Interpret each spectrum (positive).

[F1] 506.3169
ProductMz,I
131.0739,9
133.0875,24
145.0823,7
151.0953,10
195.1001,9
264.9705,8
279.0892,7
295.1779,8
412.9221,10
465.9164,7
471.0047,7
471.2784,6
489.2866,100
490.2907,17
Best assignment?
The ion is C21H48NO12+. Elutes at 163 s.
Peak assignments: 489.2866 = C21H45O12+ (NH3 lost) | 471.2784 = C21H43O11+ (H2O + NH3 lost) | 195.1001 = C11H15O3+ | 151.0953 = C6H15O4+

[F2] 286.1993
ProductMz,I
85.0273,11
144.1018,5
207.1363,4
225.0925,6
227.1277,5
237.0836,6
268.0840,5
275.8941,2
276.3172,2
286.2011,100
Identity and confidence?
Lipid: CAR 8:1 (C15H27NO4, [M+H]+). Elutes at 201 s.
Peak assignments: 286.2011 = precursor | 227.1277 = C12H19O4+ (C3H9N lost) | 207.1363 = C13H19O2+ (C2H9NO2 lost) | 144.1018 = C7H14NO2+ (C8H14O2 lost) | 85.0273 = C4H5O2+

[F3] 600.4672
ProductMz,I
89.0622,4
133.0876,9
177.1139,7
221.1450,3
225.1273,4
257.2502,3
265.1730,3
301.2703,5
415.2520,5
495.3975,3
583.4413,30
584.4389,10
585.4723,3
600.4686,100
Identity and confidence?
The ion is C30H66NO10+. Likely class: Organooxygen compounds. Elutes at 393 s.
Peak assignments: 600.4686 = precursor | 584.4389 = C29H62NO10+ (CH4 lost) | 583.4413 = C30H63O10+ (NH3 lost) | 415.2520 = C18H39O10+ (C12H27N lost) | 225.1273 = C16H17O+ | 177.1139 = C11H15NO+•

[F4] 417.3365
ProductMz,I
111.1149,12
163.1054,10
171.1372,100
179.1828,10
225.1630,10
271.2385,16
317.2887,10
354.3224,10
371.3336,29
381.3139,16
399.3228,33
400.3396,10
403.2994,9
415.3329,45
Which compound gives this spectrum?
The ion is C27H45O3+. Elutes at 438 s.
Structure candidates for C27H44O3 [M+H]+, most likely first: 30% Secalciferol, C=C1CCC(O)CC1=CC=C1CCCC2(C)C1CCC2C(C)CCC(O)C(C)(C)O | 27% Tacalcitol, C=C1C(=CC=C2CCCC3(C)C2CCC3C(C)CCC(O)C(C)C)CC(O)CC1O | 7% DHCEO, CC(C)CCCC(C)C1CCC2C3=CC(=O)C4(O)CC(O)CCC4(C)C3CCC21C | 36% other
Peak assignments: 399.3228 = C27H43O2+ (H2O lost) | 381.3139 = C27H41O+ (2 H2O lost) | 225.1630 = C17H21+ (C10H24O3 lost) | 171.1372 = C10H19O2+

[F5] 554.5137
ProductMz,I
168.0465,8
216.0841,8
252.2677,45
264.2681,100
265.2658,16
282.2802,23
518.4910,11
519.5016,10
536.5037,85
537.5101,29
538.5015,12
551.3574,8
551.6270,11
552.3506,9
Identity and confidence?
Likely formula C34H67NO4 ([M+H]+, ion C34H68NO4+). Elutes at 554 s.
Peak assignments: 536.5037 = C34H66NO3+ (H2O lost) | 518.4910 = C34H64NO2+ (2 H2O lost) | 282.2802 = C18H36NO+ | 264.2681 = C18H34N+ | 252.2677 = C17H34N+

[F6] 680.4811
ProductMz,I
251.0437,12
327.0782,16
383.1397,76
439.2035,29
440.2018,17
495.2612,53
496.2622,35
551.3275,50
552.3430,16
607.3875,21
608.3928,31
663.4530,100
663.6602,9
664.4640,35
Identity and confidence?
The ion is C42H67NO4P+. Likely class: Organic phosphoric acids and derivatives. Elutes at 590 s.
Peak assignments: 664.4640 = C42H65O4P+• | 663.4530 = C42H64O4P+ (NH3 lost) | 607.3875 = C38H56O4P+ (C4H11N lost) | 551.3275 = C34H48O4P+ (C8H19N lost) | 496.2622 = C29H39NO4P+ (C13H28 lost) | 439.2035 = C26H32O4P+ | 383.1397 = C22H24O4P+

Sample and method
Species: Homo sapiens
Instrument: maXis
Preparation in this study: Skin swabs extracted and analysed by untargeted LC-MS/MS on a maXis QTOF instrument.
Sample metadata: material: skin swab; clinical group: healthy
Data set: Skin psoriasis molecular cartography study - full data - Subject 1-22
